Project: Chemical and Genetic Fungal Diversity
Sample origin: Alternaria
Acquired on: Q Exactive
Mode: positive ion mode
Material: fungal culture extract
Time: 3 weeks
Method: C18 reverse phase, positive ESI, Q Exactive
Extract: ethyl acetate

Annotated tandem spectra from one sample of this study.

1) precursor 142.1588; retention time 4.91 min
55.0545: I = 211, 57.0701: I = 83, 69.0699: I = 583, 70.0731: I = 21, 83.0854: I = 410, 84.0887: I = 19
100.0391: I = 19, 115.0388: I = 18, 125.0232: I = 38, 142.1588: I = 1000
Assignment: Composition C9H20N+; not identified further. Confidence 1.00.
Peaks: 55.0545 C4H7+ (loss of C5H13N) | 57.0701 C4H9+ (loss of C5H11N) | 69.0699 C5H9+ (loss of C4H11N) | 83.0854 C6H11+ (loss of C3H9N) | 142.1588 precursor

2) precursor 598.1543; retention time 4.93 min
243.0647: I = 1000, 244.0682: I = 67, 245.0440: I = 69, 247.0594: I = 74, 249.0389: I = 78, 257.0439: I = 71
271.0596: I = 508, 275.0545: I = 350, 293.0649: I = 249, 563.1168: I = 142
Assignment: Ion C29H28NO13+, likely [M+NH4]+ of C29H24O13; structure open. Confidence 0.97.
Peaks: 243.0647 C14H11O4+ | 245.0440 C13H9O5+ | 247.0594 C13H11O5+ | 249.0389 C12H9O6+ | 257.0439 C14H9O5+ | 271.0596 C15H11O5+ | 275.0545 C14H11O6+ | 293.0649 C14H13O7+ | 563.1168 C29H23O12+ (loss of H2O + NH3)

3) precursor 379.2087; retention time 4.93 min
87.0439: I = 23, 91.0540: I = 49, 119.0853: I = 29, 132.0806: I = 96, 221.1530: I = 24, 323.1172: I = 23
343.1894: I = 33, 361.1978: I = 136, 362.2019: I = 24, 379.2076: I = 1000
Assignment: Composition C19H32NaO6+; not identified further. This ion alone may not settle the call. Confidence 0.92.
Peaks: 87.0439 C4H7O2+ | 91.0540 C7H7+ | 119.0853 C9H11+ | 221.1530 C14H21O2+ (loss of C5H11NaO4) | 361.1978 C19H30NaO5+ (loss of H2O) | 379.2076 precursor

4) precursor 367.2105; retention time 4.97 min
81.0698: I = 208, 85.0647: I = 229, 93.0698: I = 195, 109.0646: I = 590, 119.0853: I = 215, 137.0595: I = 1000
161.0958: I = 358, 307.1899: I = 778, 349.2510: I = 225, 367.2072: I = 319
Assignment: Composition C20H31O6+; not identified further. Confidence 1.00.
Peaks: 81.0698 C6H9+ | 85.0647 C5H9O+ | 93.0698 C7H9+ | 109.0646 C7H9O+ | 119.0853 C9H11+ | 137.0595 C8H9O2+ | 161.0958 C11H13O+ | 307.1899 C18H27O4+ (loss of C2H4O2) | 367.2072 precursor

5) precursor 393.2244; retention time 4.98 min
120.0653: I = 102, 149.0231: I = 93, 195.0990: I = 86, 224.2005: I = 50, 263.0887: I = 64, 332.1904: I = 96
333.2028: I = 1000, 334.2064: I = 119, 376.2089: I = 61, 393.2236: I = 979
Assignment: Ion C20H34NaO6+, likely [M+Na]+ of C20H34O6; structure open. Confidence 0.91.
Peaks: 149.0231 C8H5O3+ | 195.0990 C9H16NaO3+ (loss of C11H18O3) | 263.0887 C12H16NaO5+ (loss of C8H18O) | 333.2028 C18H30NaO4+ (loss of C2H4O2) | 393.2236 precursor

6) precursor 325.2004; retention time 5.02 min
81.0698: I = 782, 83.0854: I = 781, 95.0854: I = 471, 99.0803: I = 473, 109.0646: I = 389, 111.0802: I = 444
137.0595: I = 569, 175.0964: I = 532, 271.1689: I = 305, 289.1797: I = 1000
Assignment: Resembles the [M+H-H2O]+ spectrum of FA 18:2;O3 (m/z 311.2217); the precursor differs by +O -H2. Ion formula C18H29O5+. The formula is firmer than the structure.
Peaks: 81.0698 C6H9+ | 83.0854 C6H11+ | 95.0854 C7H11+ | 109.0646 C7H9O+ | 111.0802 C7H11O+ | 137.0595 C8H9O2+ (loss of C10H20O3) | 271.1689 C18H23O2+ (loss of 3 H2O) | 289.1797 C18H25O3+ (loss of 2 H2O)

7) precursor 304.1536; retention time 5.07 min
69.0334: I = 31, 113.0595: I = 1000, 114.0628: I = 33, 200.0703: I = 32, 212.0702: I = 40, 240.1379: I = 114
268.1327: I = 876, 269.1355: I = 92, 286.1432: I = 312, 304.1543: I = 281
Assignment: Composition C17H22NO4+; not identified further. Confidence 1.00.
Peaks: 113.0595 C6H9O2+ (loss of C11H13NO2) | 240.1379 C16H18NO+ (loss of CH2O2 + H2O) | 268.1327 C17H18NO2+ (loss of 2 H2O) | 286.1432 C17H20NO3+ (loss of H2O) | 304.1543 precursor

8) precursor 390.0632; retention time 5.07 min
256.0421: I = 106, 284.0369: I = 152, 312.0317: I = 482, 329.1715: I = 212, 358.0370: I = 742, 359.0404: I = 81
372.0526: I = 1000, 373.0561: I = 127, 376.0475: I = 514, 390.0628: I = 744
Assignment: Ion C18H16NO7S+, likely [M+H]+ of C18H15NO7S; structure open. Confidence 0.81.
Peaks: 256.0421 C14H10NO2S+ (loss of C4H6O5) | 284.0369 C15H10NO3S+ (loss of C3H6O4) | 312.0317 C16H10NO4S+ (loss of C2H6O3) | 358.0370 C17H12NO6S+ (loss of CH4O) | 372.0526 C18H14NO6S+ (loss of H2O) | 376.0475 C17H14NO7S+ (loss of CH2) | 390.0628 precursor

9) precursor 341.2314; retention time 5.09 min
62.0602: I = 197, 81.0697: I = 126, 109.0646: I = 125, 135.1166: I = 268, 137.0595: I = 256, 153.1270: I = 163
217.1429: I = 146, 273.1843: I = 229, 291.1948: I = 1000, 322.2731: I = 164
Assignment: Composition C19H33O5+; not identified further. Confidence 0.99.
Peaks: 81.0697 C6H9+ | 109.0646 C7H9O+ | 135.1166 C10H15+ | 137.0595 C8H9O2+ | 153.1270 C10H17O+ (loss of C9H16O4) | 217.1429 C11H21O4+ (loss of C8H12O) | 273.1843 C18H25O2+ (loss of CH8O3) | 291.1948 C18H27O3+ (loss of CH6O2)

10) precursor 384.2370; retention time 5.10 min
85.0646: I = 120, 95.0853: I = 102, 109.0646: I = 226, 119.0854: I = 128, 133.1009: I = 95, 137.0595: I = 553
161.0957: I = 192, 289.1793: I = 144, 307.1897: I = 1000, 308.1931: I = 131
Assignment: Ion C20H34NO6+, likely [M+NH4]+ of C20H30O6; structure open. Confidence 0.99.
Peaks: 85.0646 C5H9O+ | 95.0853 C7H11+ | 109.0646 C7H9O+ | 119.0854 C9H11+ | 133.1009 C10H13+ | 137.0595 C8H9O2+ | 161.0957 C11H13O+ | 289.1793 C18H25O3+ (loss of C2H9NO3) | 307.1897 C18H27O4+ (loss of C2H7NO2)

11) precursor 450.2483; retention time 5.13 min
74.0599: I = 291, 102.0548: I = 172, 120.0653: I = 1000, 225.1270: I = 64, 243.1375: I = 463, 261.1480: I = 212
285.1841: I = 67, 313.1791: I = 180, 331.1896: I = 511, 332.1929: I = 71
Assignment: Ion C24H36NO7+, likely [M+H]+ of C24H35NO7; structure open. Confidence 0.92.
Peaks: 74.0599 C3H8NO+ | 102.0548 C4H8NO2+ | 120.0653 C4H10NO3+ | 225.1270 C16H17O+ | 243.1375 C16H19O2+ | 261.1480 C16H21O3+ (loss of C8H15NO4) | 285.1841 C19H25O2+ (loss of C5H11NO5) | 313.1791 C20H25O3+ (loss of C4H11NO4) | 331.1896 C20H27O4+ (loss of C4H9NO3)

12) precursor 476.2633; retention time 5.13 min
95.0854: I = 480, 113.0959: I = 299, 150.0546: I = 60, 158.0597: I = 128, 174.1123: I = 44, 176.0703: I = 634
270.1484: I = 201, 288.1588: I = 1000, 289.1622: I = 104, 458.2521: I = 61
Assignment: Ion C26H38NO7+, likely [M+H]+ of C26H37NO7; structure open. Confidence 0.81.
Peaks: 95.0854 C7H11+ | 113.0959 C7H13O+ | 150.0546 C8H8NO2+ | 158.0597 C10H8NO+ | 174.1123 C8H16NO3+ | 176.0703 C10H10NO2+ | 270.1484 C17H20NO2+ | 288.1588 C17H22NO3+ (loss of C9H16O4) | 458.2521 C26H36NO6+ (loss of H2O)

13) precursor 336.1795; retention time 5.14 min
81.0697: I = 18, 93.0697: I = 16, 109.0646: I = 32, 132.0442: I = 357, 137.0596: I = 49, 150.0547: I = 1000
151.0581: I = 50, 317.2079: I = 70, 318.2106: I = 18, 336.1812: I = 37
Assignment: Tentative composition C18H26NO5+. Confidence 0.67.
Peaks: 132.0442 C8H6NO+ | 137.0596 C8H9O2+ (loss of C10H17NO3) | 150.0547 C8H8NO2+ (loss of C10H18O3) | 336.1812 precursor

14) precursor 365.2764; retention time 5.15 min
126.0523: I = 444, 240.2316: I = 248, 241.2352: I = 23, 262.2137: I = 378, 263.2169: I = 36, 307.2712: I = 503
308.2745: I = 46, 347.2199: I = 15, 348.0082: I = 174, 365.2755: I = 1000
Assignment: [M+Na]+ of C19H38N2O3: Lauramidopropyl betaine, CCCCCCCCCCCC(=O)NCCC[N+](C)(C)CC(=O)[O-], or an isomer much like it. Class: Carboxylic acids and derivatives. Confidence 0.92.
Candidates for C19H38N2O3 [M+Na]+, with the chance of each: Lauramidopropyl betaine, CCCCCCCCCCCC(=O)NCCC[N+](C)(C)CC(=O)[O-] (92%) | other (8%)
Peaks: 126.0523 C4H9NNaO2+ | 240.2316 C15H30NO+ (loss of C4H8NNaO2) | 262.2137 C15H29NNaO+ (loss of C4H9NO2) | 307.2712 C17H36N2NaO+ (loss of C2H2O2) | 365.2755 precursor

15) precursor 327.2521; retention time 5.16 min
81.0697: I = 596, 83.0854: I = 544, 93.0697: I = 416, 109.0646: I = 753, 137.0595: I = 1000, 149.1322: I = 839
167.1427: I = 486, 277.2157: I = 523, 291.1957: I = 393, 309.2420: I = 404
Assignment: Ion C19H35O4+, likely [M+H]+ of C19H34O4; structure open. Confidence 0.71.
Peaks: 81.0697 C6H9+ | 83.0854 C6H11+ | 93.0697 C7H9+ | 109.0646 C7H9O+ | 137.0595 C8H9O2+ (loss of C11H26O2) | 149.1322 C11H17+ (loss of C8H18O4) | 167.1427 C11H19O+ (loss of C8H16O3) | 277.2157 C18H29O2+ (loss of CH6O2) | 309.2420 C19H33O3+ (loss of H2O)

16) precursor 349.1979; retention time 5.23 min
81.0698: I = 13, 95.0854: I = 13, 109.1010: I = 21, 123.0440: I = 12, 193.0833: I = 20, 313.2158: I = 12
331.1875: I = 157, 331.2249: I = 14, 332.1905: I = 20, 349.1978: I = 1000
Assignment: Ion C18H30NaO5+, likely [M+Na]+ of C18H30O5; structure open. Confidence 0.99.
Peaks: 81.0698 C6H9+ | 95.0854 C7H11+ | 109.1010 C8H13+ | 123.0440 C7H7O2+ | 193.0833 C9H14NaO3+ (loss of C9H16O2) | 331.1875 C18H28NaO4+ (loss of H2O) | 349.1978 precursor

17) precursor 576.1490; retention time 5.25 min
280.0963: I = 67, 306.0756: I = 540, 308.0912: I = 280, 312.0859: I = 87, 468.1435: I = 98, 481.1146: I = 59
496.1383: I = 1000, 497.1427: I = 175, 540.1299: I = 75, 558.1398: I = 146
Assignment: Ion C30H26NO11+, likely [M+H]+ of C30H25NO11; structure open. Confidence 0.99.
Peaks: 280.0963 C17H14NO3+ | 306.0756 C18H12NO4+ | 308.0912 C18H14NO4+ | 312.0859 C17H14NO5+ | 468.1435 C28H22NO6+ (loss of C2H4O5) | 496.1383 C29H22NO7+ (loss of CH4O4) | 558.1398 C30H24NO10+ (loss of H2O)

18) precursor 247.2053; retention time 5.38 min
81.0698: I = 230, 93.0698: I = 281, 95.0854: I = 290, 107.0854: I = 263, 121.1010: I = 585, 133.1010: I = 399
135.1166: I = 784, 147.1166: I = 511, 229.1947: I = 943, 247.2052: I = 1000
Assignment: Composition C17H27O+; not identified further. Confidence 1.00.
Peaks: 81.0698 C6H9+ (loss of C11H18O) | 93.0698 C7H9+ (loss of C10H18O) | 95.0854 C7H11+ (loss of C10H16O) | 107.0854 C8H11+ (loss of C9H16O) | 133.1010 C10H13+ (loss of C7H14O) | 135.1166 C10H15+ (loss of C7H12O) | 147.1166 C11H15+ (loss of C6H12O) | 229.1947 C17H25+ (loss of H2O) | 247.2052 precursor

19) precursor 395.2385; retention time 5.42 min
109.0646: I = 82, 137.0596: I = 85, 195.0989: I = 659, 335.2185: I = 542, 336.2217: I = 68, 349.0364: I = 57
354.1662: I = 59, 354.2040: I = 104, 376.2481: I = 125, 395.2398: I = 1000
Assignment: Ion C20H36NaO6+, likely [M+Na]+ of C20H36O6; structure open. Confidence 0.93.
Peaks: 109.0646 C7H9O+ | 137.0596 C8H9O2+ | 195.0989 C9H16NaO3+ | 335.2185 C18H32NaO4+ (loss of C2H4O2) | 395.2398 precursor

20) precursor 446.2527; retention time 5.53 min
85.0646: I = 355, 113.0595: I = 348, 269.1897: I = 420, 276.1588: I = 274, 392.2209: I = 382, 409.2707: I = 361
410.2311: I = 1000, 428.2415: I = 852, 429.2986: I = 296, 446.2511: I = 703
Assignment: Composition C25H36NO6+; not identified further. Confidence 0.97.
Peaks: 85.0646 C5H9O+ | 113.0595 C6H9O2+ | 269.1897 C19H25O+ (loss of C6H11NO5) | 276.1588 C16H22NO3+ (loss of C9H14O3) | 392.2209 C25H30NO3+ (loss of 3 H2O) | 410.2311 C25H32NO4+ (loss of 2 H2O) | 428.2415 C25H34NO5+ (loss of H2O) | 446.2511 precursor

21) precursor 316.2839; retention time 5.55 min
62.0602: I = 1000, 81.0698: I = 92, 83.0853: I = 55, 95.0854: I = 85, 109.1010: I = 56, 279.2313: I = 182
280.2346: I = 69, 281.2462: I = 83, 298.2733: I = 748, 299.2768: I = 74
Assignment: Composition C18H38NO3+; not identified further. Confidence 1.00.
Peaks: 62.0602 C2H8NO+ | 81.0698 C6H9+ | 83.0853 C6H11+ | 95.0854 C7H11+ | 109.1010 C8H13+ | 281.2462 C18H33O2+ (loss of H2O + NH3) | 298.2733 C18H36NO2+ (loss of H2O)

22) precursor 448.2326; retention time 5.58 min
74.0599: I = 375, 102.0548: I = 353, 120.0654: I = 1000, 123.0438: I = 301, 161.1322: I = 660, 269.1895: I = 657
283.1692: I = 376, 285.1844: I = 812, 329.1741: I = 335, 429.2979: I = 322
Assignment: Ion C24H34NO7+, likely [M+H]+ of C24H33NO7; structure open. Confidence 0.96.
Peaks: 74.0599 C3H8NO+ | 102.0548 C4H8NO2+ | 120.0654 C4H10NO3+ | 123.0438 C7H7O2+ | 161.1322 C12H17+ | 269.1895 C19H25O+ (loss of C5H9NO6) | 283.1692 C19H23O2+ (loss of C5H11NO5) | 285.1844 C19H25O2+ (loss of C5H9NO5) | 329.1741 C20H25O4+ (loss of C4H9NO3)

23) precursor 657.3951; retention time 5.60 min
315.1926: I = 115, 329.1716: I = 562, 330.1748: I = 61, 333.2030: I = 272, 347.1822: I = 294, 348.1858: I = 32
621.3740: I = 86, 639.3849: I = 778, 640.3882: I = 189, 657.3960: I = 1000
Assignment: Ion C36H58NaO9+, likely [M+Na]+ of C36H58O9; structure open. Confidence 0.99.
Peaks: 315.1926 C18H28NaO3+ | 329.1716 C18H26NaO4+ | 333.2030 C18H30NaO4+ | 347.1822 C18H28NaO5+ | 639.3849 C36H56NaO8+ (loss of H2O) | 657.3960 precursor

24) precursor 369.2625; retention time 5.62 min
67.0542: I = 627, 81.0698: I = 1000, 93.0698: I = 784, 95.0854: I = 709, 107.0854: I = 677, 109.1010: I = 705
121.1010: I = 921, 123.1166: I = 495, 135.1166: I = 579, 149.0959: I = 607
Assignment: Ion C21H37O5+, likely [M+H]+ of C21H36O5; structure open. Confidence 0.85.
Peaks: 67.0542 C5H7+ | 81.0698 C6H9+ | 93.0698 C7H9+ | 95.0854 C7H11+ | 107.0854 C8H11+ | 109.1010 C8H13+ | 123.1166 C9H15+ | 135.1166 C10H15+ | 149.0959 C10H13O+

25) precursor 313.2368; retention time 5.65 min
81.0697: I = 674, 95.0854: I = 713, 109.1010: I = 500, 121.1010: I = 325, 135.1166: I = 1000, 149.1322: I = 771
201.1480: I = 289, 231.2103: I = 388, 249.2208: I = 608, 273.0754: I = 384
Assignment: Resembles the [M+H]+ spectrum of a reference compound (O=C(O)CCCCCCCCCCC(=O)CCCCC(=O)O, m/z 315.2166); the precursor differs by +CH2 -O. So [M+H]+ of C18H32O4. The formula is firmer than the structure.
Peaks: 81.0697 C6H9+ | 95.0854 C7H11+ | 109.1010 C8H13+ | 135.1166 C10H15+ (loss of C8H18O4) | 149.1322 C11H17+ (loss of C7H16O4) | 231.2103 C17H27+ (loss of CH6O4) | 249.2208 C17H29O+ (loss of CH2O2 + H2O)

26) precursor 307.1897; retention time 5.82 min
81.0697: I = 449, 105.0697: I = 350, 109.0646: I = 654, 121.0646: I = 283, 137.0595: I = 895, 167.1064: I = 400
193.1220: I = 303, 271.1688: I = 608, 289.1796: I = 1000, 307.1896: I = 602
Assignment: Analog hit: FA 18:2;O3 | [M+H-2H2O]+ | delta +13.9793 | +O -H2. Ion formula C18H27O4+. The scaffold is a hypothesis.
Peaks: 81.0697 C6H9+ | 105.0697 C8H9+ | 109.0646 C7H9O+ (loss of C11H18O3) | 121.0646 C8H9O+ (loss of C10H18O3) | 137.0595 C8H9O2+ (loss of C10H18O2) | 271.1688 C18H23O2+ (loss of 2 H2O) | 289.1796 C18H25O3+ (loss of H2O) | 307.1896 precursor

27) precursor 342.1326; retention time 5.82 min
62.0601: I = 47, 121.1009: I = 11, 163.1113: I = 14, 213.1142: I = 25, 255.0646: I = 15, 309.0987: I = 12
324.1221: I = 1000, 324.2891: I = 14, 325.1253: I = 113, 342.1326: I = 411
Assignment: Ion C19H20NO5+, likely [M+H]+ of C19H19NO5; structure open. Confidence 0.91.
Peaks: 62.0601 C2H8NO+ | 324.1221 C19H18NO4+ (loss of H2O) | 342.1326 precursor

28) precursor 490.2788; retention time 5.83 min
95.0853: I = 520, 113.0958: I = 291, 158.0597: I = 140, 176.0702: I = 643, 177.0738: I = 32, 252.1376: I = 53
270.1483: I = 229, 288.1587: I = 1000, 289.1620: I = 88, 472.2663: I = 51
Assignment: Tentative composition C27H40NO7+. Confidence 0.76.
Peaks: 95.0853 C7H11+ | 113.0958 C7H13O+ | 158.0597 C10H8NO+ | 176.0702 C10H10NO2+ | 252.1376 C17H18NO+ | 270.1483 C17H20NO2+ | 288.1587 C17H22NO3+

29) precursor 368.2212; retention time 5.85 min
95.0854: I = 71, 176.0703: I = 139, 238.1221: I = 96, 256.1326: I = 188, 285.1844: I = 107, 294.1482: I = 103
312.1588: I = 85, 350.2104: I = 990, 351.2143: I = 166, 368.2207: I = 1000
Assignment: Composition C23H30NO3+; not identified further. Confidence 1.00.
Peaks: 95.0854 C7H11+ | 176.0703 C10H10NO2+ (loss of C13H20O) | 238.1221 C16H16NO+ (loss of C7H14O2) | 256.1326 C16H18NO2+ (loss of C7H12O) | 285.1844 C19H25O2+ (loss of C4H5NO) | 294.1482 C19H20NO2+ (loss of C4H10O) | 312.1588 C19H22NO3+ (loss of C4H8) | 350.2104 C23H28NO2+ (loss of H2O) | 368.2207 precursor

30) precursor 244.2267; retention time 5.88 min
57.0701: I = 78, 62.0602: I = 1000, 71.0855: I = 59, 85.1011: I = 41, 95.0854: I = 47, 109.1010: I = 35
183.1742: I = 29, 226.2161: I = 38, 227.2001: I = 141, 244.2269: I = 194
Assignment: Level 2: N-lauroylethanolamine | C14H29NO2 | [M+H]+ | CCCCCCCCCCCC(=O)NCCO In shorthand, NAE 12:0. Chain isomers are possible.
Peaks: 57.0701 C4H9+ (loss of C10H21NO2) | 62.0602 C2H8NO+ (loss of C12H22O) | 71.0855 C5H11+ (loss of C9H19NO2) | 95.0854 C7H11+ (loss of C7H19NO2) | 109.1010 C8H13+ (loss of C6H17NO2) | 183.1742 C12H23O+ (loss of C2H7NO) | 226.2161 C14H28NO+ (loss of H2O) | 227.2001 C14H27O2+ (loss of NH3) | 244.2269 precursor
